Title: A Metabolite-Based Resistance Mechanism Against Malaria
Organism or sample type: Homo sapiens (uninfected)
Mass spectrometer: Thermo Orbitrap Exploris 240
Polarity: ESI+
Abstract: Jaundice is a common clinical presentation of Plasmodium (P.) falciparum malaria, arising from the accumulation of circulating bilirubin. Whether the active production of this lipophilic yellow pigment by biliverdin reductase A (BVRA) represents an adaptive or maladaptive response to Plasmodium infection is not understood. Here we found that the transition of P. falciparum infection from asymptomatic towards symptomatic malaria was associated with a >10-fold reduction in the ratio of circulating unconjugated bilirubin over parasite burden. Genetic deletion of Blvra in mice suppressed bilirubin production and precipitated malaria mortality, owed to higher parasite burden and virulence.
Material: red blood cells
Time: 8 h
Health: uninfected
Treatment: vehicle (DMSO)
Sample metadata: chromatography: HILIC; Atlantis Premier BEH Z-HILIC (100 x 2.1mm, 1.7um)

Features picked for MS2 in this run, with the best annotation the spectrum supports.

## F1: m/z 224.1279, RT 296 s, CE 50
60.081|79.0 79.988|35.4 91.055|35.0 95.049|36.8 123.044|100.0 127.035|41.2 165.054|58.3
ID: The ion is C12H18NO3+. Confidence 1.00.
Fragment ions: 60.081: C3H10N+; 91.055: C7H7+; 95.049: C6H7O+; 123.044: C7H7O2+; 165.054: C9H9O3+ (C3H9N lost)

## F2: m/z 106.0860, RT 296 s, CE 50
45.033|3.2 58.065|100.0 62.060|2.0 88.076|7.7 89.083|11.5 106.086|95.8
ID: Likely formula C4H11NO2 ([M+H]+, ion C4H12NO2+). Confidence 0.92.
Fragment ions: 58.065: C3H8N+ (CH4O2 lost); 88.076: C4H10NO+ (H2O lost); 106.086: C4H12NO2+ (precursor)
Ranked candidates for C4H11NO2 [M+H]+: 2-hydroxy-N,N-dimethylethanamine oxide, C[N+](C)([O-])CCO, p=49%; not listed, p=51%

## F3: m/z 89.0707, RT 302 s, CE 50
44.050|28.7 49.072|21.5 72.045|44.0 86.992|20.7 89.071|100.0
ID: The ion is C3H9N2O+. May be an in-source fragment. Confidence 0.98.
Fragment ions: 44.050: C2H6N+ (CH3NO lost); 72.045: C3H6NO+ (NH3 lost); 89.071: C3H9N2O+ (precursor)

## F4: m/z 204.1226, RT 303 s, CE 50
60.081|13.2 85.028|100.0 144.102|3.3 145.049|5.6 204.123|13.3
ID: C9H17NO4, seen as [M+H]+. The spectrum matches Acetylcarnitine, CC(=O)OC(CC(=O)[O-])C[N+](C)(C)C (MSI level 2). In shorthand, CAR 2:0. Compound class: Fatty Acyls.
Fragment ions: 60.081: C3H10N+ protonated trimethylamine; 85.028: C4H5O2+ acylcarnitine marker; 144.102: C7H14NO2+ (C2H4O2 lost); 145.049: C6H9O4+ (C3H9N lost); 204.123: C9H18NO4+ (precursor)

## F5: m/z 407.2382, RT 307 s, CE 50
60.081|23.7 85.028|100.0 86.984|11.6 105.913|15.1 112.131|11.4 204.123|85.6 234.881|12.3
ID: The ion is C18H35N2O8+. Confidence 1.00.
Fragment ions: 60.081: C3H10N+; 85.028: C4H5O2+; 204.123: C9H18NO4+

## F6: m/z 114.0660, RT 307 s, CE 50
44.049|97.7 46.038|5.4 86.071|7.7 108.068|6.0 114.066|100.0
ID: Likely formula C4H7N3O ([M+H]+, ion C4H8N3O+). Confidence 0.92.
Fragment ions: 44.049: C2H6N+ (C2H2N2O lost); 86.071: C3H8N3+ (CO lost); 114.066: C4H8N3O+ (precursor)
Ranked candidates for C4H7N3O [M+H]+: Creatinine, CN1CC(=O)NC1=N, p=30%; not listed, p=70%

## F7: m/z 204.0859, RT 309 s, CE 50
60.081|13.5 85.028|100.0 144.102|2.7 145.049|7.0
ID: The ion is C8H14NO5+. Confidence 0.92.
Fragment ions: 60.081: C3H10N+; 85.028: C4H5O2+; 145.049: C6H9O4+ (C2H5NO lost)

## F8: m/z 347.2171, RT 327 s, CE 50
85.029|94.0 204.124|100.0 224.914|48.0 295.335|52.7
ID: The ion is C16H31N2O6+. Confidence 0.94.
Fragment ions: 85.029: C4H5O2+; 204.124: C9H18NO4+

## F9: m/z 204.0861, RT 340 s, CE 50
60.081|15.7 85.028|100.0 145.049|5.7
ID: The ion is C8H14NO5+. Confidence 0.92.
Fragment ions: 60.081: C3H10N+; 85.028: C4H5O2+; 145.049: C6H9O4+ (C2H5NO lost)

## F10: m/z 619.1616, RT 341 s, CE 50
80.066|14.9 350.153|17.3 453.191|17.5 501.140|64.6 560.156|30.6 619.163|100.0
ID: The ion is C27H32NaO15+. Confidence 0.95.
Fragment ions: 501.140: C25H25O11+; 619.163: C27H32NaO15+ (precursor)

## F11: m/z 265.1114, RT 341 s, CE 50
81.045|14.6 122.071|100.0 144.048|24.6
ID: The ion is C12H17N4OS+. Likely class: Diazines. Confidence 1.00.
Fragment ions: 81.045: C4H5N2+; 122.071: C6H8N3+; 144.048: C6H10NOS+

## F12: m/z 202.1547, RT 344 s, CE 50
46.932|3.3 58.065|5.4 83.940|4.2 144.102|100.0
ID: The ion is C9H20N3O2+. Confidence 0.93.
Fragment ions: 58.065: C3H8N+; 144.102: C7H14NO2+ (C2H6N2 lost)

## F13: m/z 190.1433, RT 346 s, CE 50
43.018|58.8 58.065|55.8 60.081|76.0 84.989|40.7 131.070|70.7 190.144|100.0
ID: Likely formula C9H19NO3 ([M+H]+, ion C9H20NO3+). Confidence 0.92.
Fragment ions: 43.018: C2H3O+; 58.065: C3H8N+; 60.081: C3H10N+; 131.070: C6H11O3+ (C3H9N lost); 190.144: C9H20NO3+ (precursor)

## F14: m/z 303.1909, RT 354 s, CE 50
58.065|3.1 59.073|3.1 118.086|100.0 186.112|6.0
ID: The ion is C14H27N2O5+. Confidence 0.99.
Fragment ions: 118.086: C5H12NO2+; 186.112: C9H16NO3+

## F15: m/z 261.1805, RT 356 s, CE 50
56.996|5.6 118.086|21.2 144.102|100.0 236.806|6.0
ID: The ion is C12H25N2O4+. Likely class: Carboxylic acids and derivatives. Confidence 0.97.
Fragment ions: 56.996: C2HO2+; 118.086: C5H12NO2+; 144.102: C7H14NO2+

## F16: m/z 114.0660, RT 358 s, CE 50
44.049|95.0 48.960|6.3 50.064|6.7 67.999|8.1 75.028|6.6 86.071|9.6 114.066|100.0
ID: Likely formula C4H7N3O ([M+H]+, ion C4H8N3O+). Confidence 0.96.
Fragment ions: 44.049: C2H6N+ (C2H2N2O lost); 86.071: C3H8N3+ (CO lost); 114.066: C4H8N3O+ (precursor)
Ranked candidates for C4H7N3O [M+H]+: Creatinine, CN1CC(=O)NC1=N, p=34%; not listed, p=66%

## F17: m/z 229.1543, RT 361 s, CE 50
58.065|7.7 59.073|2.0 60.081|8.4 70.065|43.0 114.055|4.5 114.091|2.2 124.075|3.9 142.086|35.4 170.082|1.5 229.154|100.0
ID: The ion is C11H21N2O3+. Likely class: Carboxylic acids and derivatives. Confidence 0.99.
Fragment ions: 58.065: C3H8N+; 60.081: C3H10N+; 70.065: C4H8N+; 114.055: C5H8NO2+; 114.091: C6H12NO+; 124.075: C7H10NO+; 142.086: C7H12NO2+ (C4H9NO lost); 229.154: C11H21N2O3+ (precursor)

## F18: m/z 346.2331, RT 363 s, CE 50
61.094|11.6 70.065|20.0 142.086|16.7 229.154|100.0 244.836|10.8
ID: The ion is C16H32N3O5+. Likely class: Carboxylic acids and derivatives. Confidence 0.99.
Fragment ions: 70.065: C4H8N+; 142.086: C7H12NO2+; 229.154: C11H21N2O3+

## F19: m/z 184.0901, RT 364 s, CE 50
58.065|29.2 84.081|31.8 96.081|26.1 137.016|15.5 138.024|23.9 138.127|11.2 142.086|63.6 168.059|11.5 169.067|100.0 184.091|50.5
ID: The ion is C8H14N3S+. Confidence 0.92.
Fragment ions: 58.065: C3H8N+; 84.081: C5H10N+; 96.081: C6H10N+ (C2H4N2S lost); 138.024: C6H6N2S+•; 168.059: C7H10N3S+ (CH4 lost); 169.067: C7H11N3S+•; 184.091: C8H14N3S+ (precursor)

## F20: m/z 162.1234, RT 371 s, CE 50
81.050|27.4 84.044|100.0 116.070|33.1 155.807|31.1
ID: The ion is C6H16N3O2+. Confidence 0.95.
Fragment ions: 84.044: C4H6NO+ (C2H10N2O lost); 116.070: C5H10NO2+ (CH6N2 lost)

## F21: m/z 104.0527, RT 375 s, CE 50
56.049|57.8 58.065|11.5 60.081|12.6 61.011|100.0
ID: The ion is C4H10NS+. May be an in-source fragment. Confidence 1.00.
Fragment ions: 56.049: C3H6N+ (CH4S lost); 58.065: C3H8N+ (CH2S lost); 60.081: C3H10N+ (CS lost); 61.011: C2H5S+ (C2H5N lost)

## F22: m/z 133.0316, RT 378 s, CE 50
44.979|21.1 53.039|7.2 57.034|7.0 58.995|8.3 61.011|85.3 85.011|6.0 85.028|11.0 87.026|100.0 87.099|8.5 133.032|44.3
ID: The ion is C5H9O2S+. Confidence 1.00.
Fragment ions: 44.979: CHS+ (C4H8O2 lost); 53.039: C4H5+ (CH4O2S lost); 57.034: C3H5O+ (C2H4OS lost); 58.995: C2H3S+ (C3H6O2 lost); 61.011: C2H5S+ (C3H4O2 lost); 85.011: C4H5S+ (CH4O2 lost); 85.028: C4H5O2+ (CH4S lost); 87.026: C4H7S+ (CH2O2 lost); 133.032: C5H9O2S+ (precursor)

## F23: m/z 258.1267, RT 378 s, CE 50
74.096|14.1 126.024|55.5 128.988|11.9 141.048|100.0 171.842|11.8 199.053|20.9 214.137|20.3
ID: Formula C11H19N3O2S ([M+H]+), rings plus double bonds: 4. No structure assigned.
Fragment ions: 74.096: C4H12N+; 126.024: C5H6N2S+•; 128.988: C4H3NO2S+•; 141.048: C6H9N2S+; 199.053: C8H11N2O2S+ (C3H9N lost); 214.137: C10H20N3S+ (CO2 lost)

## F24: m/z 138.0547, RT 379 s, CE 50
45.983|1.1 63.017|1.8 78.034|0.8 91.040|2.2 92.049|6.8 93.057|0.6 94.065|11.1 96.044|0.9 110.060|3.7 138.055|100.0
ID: The ion is C7H8NO2+. Likely class: Pyridines and derivatives. Confidence 1.00.
Fragment ions: 78.034: C5H4N+ (C2H4O2 lost); 92.049: C6H6N+ (CH2O2 lost); 94.065: C6H8N+ (CO2 lost); 96.044: C5H6NO+ (C2H2O lost); 110.060: C6H8NO+ (CO lost); 138.055: C7H8NO2+ (precursor)

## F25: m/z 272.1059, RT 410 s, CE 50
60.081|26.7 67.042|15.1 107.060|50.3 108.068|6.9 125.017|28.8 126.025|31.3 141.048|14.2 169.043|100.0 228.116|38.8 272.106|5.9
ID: The ion is C11H18N3O3S+. Likely class: Carboxylic acids and derivatives. Confidence 1.00.
Fragment ions: 60.081: C3H10N+; 107.060: C6H7N2+; 125.017: C5H5N2S+; 126.025: C5H6N2S+•; 141.048: C6H9N2S+; 169.043: C7H9N2OS+; 228.116: C10H18N3OS+ (CO2 lost); 272.106: C11H18N3O3S+ (precursor)

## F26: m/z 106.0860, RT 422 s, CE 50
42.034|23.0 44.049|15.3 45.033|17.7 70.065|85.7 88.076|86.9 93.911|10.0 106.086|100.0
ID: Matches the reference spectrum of Diethanolamine. Formula C4H11NO2, ion [M+H]+, structure OCCNCCO. Class: Organic nitrogen compounds / Organonitrogen compounds.
Fragment ions: 42.034: C2H4N+ (C2H8O2 lost); 44.049: C2H6N+ (C2H6O2 lost); 45.033: C2H5O+ (C2H7NO lost); 70.065: C4H8N+ (2 H2O lost); 88.076: C4H10NO+ (H2O lost); 106.086: C4H12NO2+ (precursor)

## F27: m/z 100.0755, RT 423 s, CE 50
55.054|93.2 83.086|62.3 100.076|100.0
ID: The ion is C5H10NO+. Confidence 1.00.
Fragment ions: 55.054: C4H7+ (CH3NO lost); 100.076: C5H10NO+ (precursor)

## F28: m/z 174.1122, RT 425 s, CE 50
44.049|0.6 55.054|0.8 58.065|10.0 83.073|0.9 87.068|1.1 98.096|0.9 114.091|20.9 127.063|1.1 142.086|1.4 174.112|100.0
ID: The ion is C8H16NO3+. Confidence 1.00.
Fragment ions: 58.065: C3H8N+; 98.096: C6H12N+ (C2H4O3 lost); 114.091: C6H12NO+ (C2H4O2 lost); 142.086: C7H12NO2+ (CH4O lost); 174.112: C8H16NO3+ (precursor)

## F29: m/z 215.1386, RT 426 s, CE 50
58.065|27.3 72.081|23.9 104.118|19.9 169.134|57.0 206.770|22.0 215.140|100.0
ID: The ion is C10H19N2O3+. Likely class: Carboxylic acids and derivatives. Confidence 0.99.
Fragment ions: 58.065: C3H8N+; 72.081: C4H10N+; 169.134: C9H17N2O+ (CH2O2 lost); 215.140: C10H19N2O3+ (precursor)

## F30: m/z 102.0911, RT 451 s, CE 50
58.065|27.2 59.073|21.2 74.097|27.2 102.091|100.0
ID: The ion is C5H12NO+. May be an in-source fragment. Confidence 1.00.
Fragment ions: 58.065: C3H8N+ (C2H4O lost); 74.097: C4H12N+ (CO lost); 102.091: C5H12NO+ (precursor)
